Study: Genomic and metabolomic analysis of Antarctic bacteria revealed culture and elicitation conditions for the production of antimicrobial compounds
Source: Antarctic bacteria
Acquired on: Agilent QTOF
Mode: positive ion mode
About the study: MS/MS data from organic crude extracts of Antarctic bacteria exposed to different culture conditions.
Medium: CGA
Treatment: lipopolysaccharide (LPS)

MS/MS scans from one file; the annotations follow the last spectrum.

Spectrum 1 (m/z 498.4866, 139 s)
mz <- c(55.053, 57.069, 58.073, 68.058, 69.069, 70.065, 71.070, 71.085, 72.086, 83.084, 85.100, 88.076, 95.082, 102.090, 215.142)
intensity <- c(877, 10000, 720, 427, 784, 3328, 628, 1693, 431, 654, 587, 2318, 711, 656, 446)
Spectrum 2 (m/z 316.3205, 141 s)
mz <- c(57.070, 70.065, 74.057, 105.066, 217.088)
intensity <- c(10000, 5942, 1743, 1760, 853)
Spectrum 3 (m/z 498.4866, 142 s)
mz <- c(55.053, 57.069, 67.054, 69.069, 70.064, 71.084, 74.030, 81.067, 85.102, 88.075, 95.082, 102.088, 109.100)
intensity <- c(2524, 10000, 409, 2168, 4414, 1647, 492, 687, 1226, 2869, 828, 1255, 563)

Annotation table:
1 (498.4866): The ion is C31H64NO3+.
Peak assignments: 85.100 C6H13+ | 83.084 C6H11+ | 71.085 C5H11+ | 69.069 C5H9+ | 57.069 C4H9+ | 55.053 C4H7+
2 (316.3205): The ion is C19H42NO2+.
Peak assignments: 57.070 C4H9+
3 (498.4866): The ion is C31H64NO3+.
Peak assignments: 109.100 C8H13+ | 85.102 C6H13+ | 71.084 C5H11+ | 69.069 C5H9+ | 67.054 C5H7+ | 57.069 C4H9+ | 55.053 C4H7+
